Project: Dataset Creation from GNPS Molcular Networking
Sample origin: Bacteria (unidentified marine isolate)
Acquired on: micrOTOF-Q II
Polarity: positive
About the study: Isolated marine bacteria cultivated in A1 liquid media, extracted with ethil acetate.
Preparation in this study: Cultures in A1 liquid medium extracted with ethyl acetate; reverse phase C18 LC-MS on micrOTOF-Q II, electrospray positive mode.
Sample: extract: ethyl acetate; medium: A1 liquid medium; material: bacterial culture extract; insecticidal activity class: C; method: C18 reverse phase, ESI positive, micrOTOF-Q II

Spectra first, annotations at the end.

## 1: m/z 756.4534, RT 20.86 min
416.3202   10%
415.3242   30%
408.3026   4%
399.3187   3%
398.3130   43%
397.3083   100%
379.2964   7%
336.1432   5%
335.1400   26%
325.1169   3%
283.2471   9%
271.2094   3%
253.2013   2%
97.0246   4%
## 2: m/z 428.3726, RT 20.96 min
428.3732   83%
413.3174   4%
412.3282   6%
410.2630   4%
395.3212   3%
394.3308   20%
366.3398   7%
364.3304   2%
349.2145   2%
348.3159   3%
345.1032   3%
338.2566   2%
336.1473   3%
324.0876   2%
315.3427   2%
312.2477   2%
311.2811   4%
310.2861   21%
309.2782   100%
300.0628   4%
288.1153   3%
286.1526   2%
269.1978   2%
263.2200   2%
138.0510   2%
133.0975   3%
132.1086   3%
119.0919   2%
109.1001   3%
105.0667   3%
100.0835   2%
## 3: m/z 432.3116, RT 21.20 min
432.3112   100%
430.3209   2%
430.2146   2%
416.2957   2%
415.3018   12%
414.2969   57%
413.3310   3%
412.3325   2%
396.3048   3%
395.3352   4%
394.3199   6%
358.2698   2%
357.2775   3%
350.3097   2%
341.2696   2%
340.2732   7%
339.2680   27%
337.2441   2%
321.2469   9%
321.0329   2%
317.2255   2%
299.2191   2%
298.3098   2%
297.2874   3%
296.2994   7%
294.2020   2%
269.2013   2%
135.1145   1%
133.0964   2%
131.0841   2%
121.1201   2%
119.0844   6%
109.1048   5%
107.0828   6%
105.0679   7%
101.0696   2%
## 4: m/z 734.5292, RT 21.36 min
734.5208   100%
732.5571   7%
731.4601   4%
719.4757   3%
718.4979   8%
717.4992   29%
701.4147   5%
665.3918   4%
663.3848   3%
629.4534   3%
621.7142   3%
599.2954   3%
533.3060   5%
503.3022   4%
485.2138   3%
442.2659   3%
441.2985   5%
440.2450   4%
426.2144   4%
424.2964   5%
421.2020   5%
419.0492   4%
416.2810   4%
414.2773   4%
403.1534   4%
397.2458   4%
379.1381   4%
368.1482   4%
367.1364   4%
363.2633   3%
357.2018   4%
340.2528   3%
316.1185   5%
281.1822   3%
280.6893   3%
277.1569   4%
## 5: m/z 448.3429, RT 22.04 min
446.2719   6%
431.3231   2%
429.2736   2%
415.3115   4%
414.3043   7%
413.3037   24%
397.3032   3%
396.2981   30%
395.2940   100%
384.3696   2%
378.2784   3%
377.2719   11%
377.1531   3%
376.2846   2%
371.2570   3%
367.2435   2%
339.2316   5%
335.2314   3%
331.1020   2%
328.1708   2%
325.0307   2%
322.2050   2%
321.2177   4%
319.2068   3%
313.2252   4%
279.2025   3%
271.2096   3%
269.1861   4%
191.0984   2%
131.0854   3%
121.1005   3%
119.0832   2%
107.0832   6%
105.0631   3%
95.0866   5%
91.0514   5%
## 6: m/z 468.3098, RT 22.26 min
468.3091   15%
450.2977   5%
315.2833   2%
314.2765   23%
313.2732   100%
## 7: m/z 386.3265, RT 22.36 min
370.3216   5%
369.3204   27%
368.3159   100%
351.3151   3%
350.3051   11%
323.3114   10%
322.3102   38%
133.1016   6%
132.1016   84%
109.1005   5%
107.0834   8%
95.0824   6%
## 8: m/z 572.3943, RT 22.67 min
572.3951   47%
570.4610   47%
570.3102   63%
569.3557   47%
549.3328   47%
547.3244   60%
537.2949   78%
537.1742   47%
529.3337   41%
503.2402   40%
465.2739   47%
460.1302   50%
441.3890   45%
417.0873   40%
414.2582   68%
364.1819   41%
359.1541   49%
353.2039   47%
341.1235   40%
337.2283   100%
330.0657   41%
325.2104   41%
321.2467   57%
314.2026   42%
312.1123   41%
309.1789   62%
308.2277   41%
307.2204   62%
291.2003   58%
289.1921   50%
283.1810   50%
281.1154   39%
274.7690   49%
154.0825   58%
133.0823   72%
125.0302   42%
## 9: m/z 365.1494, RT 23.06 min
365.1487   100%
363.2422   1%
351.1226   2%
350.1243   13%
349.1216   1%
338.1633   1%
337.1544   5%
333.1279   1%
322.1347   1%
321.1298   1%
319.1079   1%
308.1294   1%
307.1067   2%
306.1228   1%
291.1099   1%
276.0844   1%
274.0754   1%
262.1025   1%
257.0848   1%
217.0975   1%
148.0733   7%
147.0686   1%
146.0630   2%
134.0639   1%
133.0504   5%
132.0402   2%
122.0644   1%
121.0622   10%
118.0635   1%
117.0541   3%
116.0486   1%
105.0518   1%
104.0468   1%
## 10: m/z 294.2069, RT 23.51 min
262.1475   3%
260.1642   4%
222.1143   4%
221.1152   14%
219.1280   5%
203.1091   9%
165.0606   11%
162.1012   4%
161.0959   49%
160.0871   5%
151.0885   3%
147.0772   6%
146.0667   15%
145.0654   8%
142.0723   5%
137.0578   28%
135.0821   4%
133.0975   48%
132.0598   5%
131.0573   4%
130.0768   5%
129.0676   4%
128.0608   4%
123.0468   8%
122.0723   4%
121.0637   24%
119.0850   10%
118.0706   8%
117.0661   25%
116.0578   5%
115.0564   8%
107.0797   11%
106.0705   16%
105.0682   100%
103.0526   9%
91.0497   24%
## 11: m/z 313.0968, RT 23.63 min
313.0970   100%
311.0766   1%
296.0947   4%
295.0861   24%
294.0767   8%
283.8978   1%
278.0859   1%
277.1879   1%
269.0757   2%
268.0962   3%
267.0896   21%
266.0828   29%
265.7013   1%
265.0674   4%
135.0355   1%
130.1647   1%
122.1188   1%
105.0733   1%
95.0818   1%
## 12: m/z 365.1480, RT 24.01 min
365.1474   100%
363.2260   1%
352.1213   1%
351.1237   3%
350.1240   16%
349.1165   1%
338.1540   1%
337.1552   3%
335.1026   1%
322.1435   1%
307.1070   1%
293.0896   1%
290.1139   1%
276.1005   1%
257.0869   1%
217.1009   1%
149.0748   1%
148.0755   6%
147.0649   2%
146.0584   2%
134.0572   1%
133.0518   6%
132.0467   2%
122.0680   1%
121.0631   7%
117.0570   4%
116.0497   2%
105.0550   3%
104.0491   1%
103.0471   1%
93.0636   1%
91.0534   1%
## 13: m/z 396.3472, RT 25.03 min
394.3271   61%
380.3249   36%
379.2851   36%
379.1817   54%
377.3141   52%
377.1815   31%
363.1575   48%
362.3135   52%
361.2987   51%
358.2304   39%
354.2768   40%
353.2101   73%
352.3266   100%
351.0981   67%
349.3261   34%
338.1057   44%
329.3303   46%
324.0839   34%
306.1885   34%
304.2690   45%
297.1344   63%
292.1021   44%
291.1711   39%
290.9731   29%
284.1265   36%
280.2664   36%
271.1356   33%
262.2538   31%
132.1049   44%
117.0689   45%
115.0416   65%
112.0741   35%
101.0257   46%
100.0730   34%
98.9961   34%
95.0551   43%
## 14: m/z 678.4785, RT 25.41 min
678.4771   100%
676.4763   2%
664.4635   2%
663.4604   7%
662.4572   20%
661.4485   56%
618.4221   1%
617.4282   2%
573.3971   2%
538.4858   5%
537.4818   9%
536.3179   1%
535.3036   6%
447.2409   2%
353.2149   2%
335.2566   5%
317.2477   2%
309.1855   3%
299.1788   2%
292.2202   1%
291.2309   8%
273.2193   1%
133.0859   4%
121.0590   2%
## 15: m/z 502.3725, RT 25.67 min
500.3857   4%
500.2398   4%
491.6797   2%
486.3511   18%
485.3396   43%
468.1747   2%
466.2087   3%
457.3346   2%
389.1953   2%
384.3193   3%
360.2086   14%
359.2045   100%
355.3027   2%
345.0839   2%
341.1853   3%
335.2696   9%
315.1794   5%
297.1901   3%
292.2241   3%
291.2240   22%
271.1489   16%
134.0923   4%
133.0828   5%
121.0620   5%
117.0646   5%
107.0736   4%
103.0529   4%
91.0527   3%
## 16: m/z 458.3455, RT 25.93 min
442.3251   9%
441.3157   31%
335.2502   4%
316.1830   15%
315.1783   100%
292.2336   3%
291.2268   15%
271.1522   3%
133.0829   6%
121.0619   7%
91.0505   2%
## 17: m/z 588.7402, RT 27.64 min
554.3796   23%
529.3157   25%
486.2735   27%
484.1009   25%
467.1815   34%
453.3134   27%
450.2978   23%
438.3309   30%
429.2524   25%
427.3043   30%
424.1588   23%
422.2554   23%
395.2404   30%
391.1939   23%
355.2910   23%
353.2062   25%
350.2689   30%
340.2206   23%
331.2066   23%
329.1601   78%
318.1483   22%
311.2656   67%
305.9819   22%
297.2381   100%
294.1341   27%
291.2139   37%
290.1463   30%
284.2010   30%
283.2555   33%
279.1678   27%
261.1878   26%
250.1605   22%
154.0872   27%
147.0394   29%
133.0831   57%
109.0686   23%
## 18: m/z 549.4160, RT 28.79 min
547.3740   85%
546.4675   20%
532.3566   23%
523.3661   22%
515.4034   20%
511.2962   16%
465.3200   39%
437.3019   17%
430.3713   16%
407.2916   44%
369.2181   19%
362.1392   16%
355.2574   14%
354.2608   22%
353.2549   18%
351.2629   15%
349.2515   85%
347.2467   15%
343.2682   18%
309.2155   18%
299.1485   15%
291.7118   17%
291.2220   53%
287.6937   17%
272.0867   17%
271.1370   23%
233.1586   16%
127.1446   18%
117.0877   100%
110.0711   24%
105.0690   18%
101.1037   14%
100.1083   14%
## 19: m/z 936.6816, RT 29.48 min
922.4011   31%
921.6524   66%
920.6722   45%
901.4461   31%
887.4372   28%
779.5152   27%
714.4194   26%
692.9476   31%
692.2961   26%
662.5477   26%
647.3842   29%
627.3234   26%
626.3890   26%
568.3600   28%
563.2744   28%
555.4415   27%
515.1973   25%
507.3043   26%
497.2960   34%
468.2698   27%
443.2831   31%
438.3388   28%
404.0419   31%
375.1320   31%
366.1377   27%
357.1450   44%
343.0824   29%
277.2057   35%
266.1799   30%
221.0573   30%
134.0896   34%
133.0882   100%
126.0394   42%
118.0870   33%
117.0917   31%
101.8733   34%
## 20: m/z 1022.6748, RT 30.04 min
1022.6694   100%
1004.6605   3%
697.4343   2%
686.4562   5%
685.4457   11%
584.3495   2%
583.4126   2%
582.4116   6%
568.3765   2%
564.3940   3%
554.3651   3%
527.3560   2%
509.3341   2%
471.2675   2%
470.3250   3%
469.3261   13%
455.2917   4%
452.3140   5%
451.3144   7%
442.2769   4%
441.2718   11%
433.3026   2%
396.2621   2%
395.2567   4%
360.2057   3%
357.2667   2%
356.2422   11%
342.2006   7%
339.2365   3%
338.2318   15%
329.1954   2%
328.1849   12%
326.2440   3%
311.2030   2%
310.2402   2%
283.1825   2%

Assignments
1 (756.4534): Ion formula C39H66NO13+; adduct and structure open. Class: Steroids and steroid derivatives.
Peaks: 335.1400 C25H19O+; 379.2964 C27H39O+; 397.3083 C27H41O2+
2 (428.3726): Ion formula C25H50NO4+; adduct and structure open.
Peaks: 309.2782 C20H37O2+; 394.3308 C24H44NO3+ (loss of CH6O); 428.3732 precursor
3 (432.3116): Ion formula C26H42NO4+; adduct and structure open.
Peaks: 119.0844 C9H11+; 339.2680 C24H35O+ (loss of C2H7NO3); 357.2775 C24H37O2+ (loss of C2H5NO2); 414.2969 C26H40NO3+ (loss of H2O); 432.3112 precursor
4 (734.5292): Unknown.
5 (448.3429): Ion formula C27H46NO4+; adduct and structure open. Class: Steroids and steroid derivatives.
Peaks: 395.2940 C27H39O2+ (loss of 2 H2O + NH3); 413.3037 C27H41O3+ (loss of H2O + NH3)
6 (468.3098): Ion formula C22H47NO7P+; adduct and structure open. Class: Glycerophospholipids.
Peaks: 313.2732 C19H37O3+; 450.2977 C22H45NO6P+ (loss of H2O); 468.3091 precursor
7 (386.3265): Ion formula C22H44NO4+; adduct and structure open. Class: Carboxylic acids and derivatives.
Peaks: 109.1005 C8H13+; 132.1016 C6H14NO2+; 133.1016 C10H13+; 322.3102 C21H40NO+ (loss of CH2O2 + H2O); 350.3051 C22H40NO2+ (loss of 2 H2O); 368.3159 C22H42NO3+ (loss of H2O)
8 (572.3943): No annotation.
9 (365.1494): Likely formula C21H20N2O4 ([M+H]+, ion C21H21N2O4+).
Peaks: 116.0486 C8H6N+; 117.0541 C5H9O3+; 118.0635 C8H8N+; 133.0504 C8H7NO+•; 217.0975 C12H13N2O2+; 291.1099 C18H15N2O2+ (loss of C3H6O2); 307.1067 C18H15N2O3+ (loss of C3H6O); 319.1079 C19H15N2O3+ (loss of C2H6O); 337.1544 C20H21N2O3+ (loss of CO); 350.1243 C20H18N2O4+•; 365.1487 precursor
10 (294.2069): Ion formula C17H28NO3+; adduct and structure open.
Peaks: 103.0526 C8H7+; 105.0682 C8H9+; 119.0850 C9H11+; 121.0637 C8H9O+; 161.0959 C11H13O+; 221.1152 C13H17O3+ (loss of C4H11N); 260.1642 C16H22NO2+ (loss of CH6O)
11 (313.0968): Likely formula C20H12N2O2 ([M+H]+, ion C20H13N2O2+).
Peaks: 266.0828 C19H10N2+•; 267.0896 C19H11N2+ (loss of CH2O2); 268.0962 C19H12N2+•; 295.0861 C20H11N2O+ (loss of H2O); 296.0947 C20H12N2O+•; 313.0970 precursor
Possible structures for C20H12N2O2 [M+H]+ (probability): 5,8-dihydroquinolino[4,3-b]acridine-6,13-dione, O=c1c2ccccc2[nH]c2cc3c(=O)[nH]c4ccccc4c3cc12 0.19; 5,12-dihydroquinolino[4,3-j]phenanthridine-6,13-dione, O=c1[nH]c2ccccc2c2cc3c(=O)[nH]c4ccccc4c3cc12 0.13; O=c1[nH]c2ccccc2c2c1c(=O)[nH]c1c3ccccc3ccc12 0.10; Quinacridone, O=c1c2ccccc2[nH]c2cc3c(=O)c4ccccc4[nH]c3cc12 0.07; 5,13-dihydroquinolino[2,3-a]acridine-8,14-dione, O=c1c2ccccc2[nH]c2c1ccc1[nH]c3ccccc3c(=O)c12 0.04; not listed 0.47
12 (365.1480): Likely formula C21H20N2O4 ([M+H]+, ion C21H21N2O4+).
Peaks: 91.0534 C7H7+; 104.0491 C7H6N+; 105.0550 C4H9O3+; 116.0497 C8H6N+; 117.0570 C8H7N+•; 121.0631 C8H9O+; 133.0518 C8H7NO+•; 146.0584 C9H8NO+; 147.0649 C6H11O4+; 148.0755 C9H10NO+; 217.1009 C17H13+; 307.1070 C18H15N2O3+ (loss of C3H6O); 322.1435 C20H20NO3+ (loss of HNCO); 335.1026 C19H15N2O4+ (loss of C2H6); 337.1552 C20H21N2O3+ (loss of CO); 349.1165 C20H17N2O4+ (loss of CH4); 350.1240 C20H18N2O4+•; 365.1474 precursor
13 (396.3472): Not annotated.
14 (678.4785): Likely formula C35H64O11 ([M+NH4]+, ion C35H68NO11+).
Peaks: 133.0859 C6H13O3+; 291.2309 C19H31O2+; 309.1855 C21H25O2+; 335.2566 C21H35O3+; 537.4818 C34H65O4+; 573.3971 C31H57O9+; 661.4485 C35H65O11+ (loss of NH3); 678.4771 precursor
Possible structures for C35H64O11 [M+NH4]+ (probability): CCCCCCCCCc1ccc(OCCOCCOCCOCCOCCOCCOCCOCCOCCOCCO)cc1 0.49; CC(C)CCCCCCc1ccc(OCCOCCOCCOCCOCCOCCOCCOCCOCCOCCO)cc1 0.04; CCCCCCCCCc1ccccc1OCCOCCOCCOCCOCCOCCOCCOCCOCCOCCO 0.04; CC(C)C(C)CC(C)(C)c1ccc(OCCOCCOCCOCCOCCOCCOCCOCCOCCOCCO)cc1 0.04; CCCCCCC(C)(C)c1ccc(OCCOCCOCCOCCOCCOCCOCCOCCOCCOCCO)cc1 0.04; not listed 0.35
15 (502.3725): Likely formula C27H48O7 ([M+NH4]+, ion C27H52NO7+).
Peaks: 103.0529 C8H7+; 315.1794 C16H27O6+; 359.2045 C18H31O7+
Possible structures for C27H48O7 [M+NH4]+ (probability): CCCCCCC(C)(C)c1ccc(OCCOCCOCCOCCOCCOCCO)cc1 0.16; CCCCCCCCCc1ccc(OCCOCCOCCOCCOCCOCCO)cc1 0.04; not listed 0.80
16 (458.3455): Likely formula C25H44O6 ([M+NH4]+, ion C25H48NO6+).
Peaks: 315.1783 C16H27O6+; 441.3157 C25H45O6+ (loss of NH3)
Possible structures for C25H44O6 [M+NH4]+ (probability): CCCCCCC(C)(C)c1ccc(OCCOCCOCCOCCOCCO)cc1 0.26; CCCCCCCCCc1ccc(OCCOCCOCCOCCOCCO)cc1 0.11; CCCCCC(C)(CC)c1ccc(OCCOCCOCCOCCOCCO)cc1 0.04; not listed 0.59
17 (588.7402): Unassigned.
18 (549.4160): No annotation.
19 (936.6816): Unknown.
20 (1022.6748): Surfactin B, CC(C)CCCCCCCCC1CC(=O)NC(CCC(=O)O)C(=O)NC(CC(C)C)C(=O)NC(CC(C)C)C(=O)NC(C(C)C)C(=O)NC(CC(=O)O)C(=O)NC(CC(C)C)C(=O)NC(CC(C)C)C(=O)O1 or a close isomer (C52H91N7O13, [M+H]+). Class: Peptidomimetics.
Peaks: 310.2402 C21H30N2+•; 357.2667 C23H35NO2+•; 1004.6605 C52H90N7O12+ (loss of H2O); 1022.6694 precursor
Possible structures for C52H91N7O13 [M+H]+ (probability): CCC(C)C1NC(=O)C(CC(C)C)NC(=O)C(CC(=O)O)NC(=O)C(C(C)C)NC(=O)C(CC(C)C)NC(=O)C(CC(C)C)NC(=O)C(CCC(=O)O)NC(=O)CC(CCCCCCCCC(C)C)OC1=O 0.09; Surfactin B, CC(C)CCCCCCCCC1CC(=O)NC(CCC(=O)O)C(=O)NC(CC(C)C)C(=O)NC(CC(C)C)C(=O)NC(C(C)C)C(=O)NC(CC(=O)O)C(=O)NC(CC(C)C)C(=O)NC(CC(C)C)C(=O)O1 0.07; Surfactin, CCCCCCCCCCCC1CC(=O)NC(CCC(=O)O)C(=O)NC(CC(C)C)C(=O)NC(CC(C)C)C(=O)NC(C(C)C)C(=O)NC(CC(=O)O)C(=O)NC(CC(C)C)C(=O)NC(CC(C)C)C(=O)O1 0.03; not listed 0.81
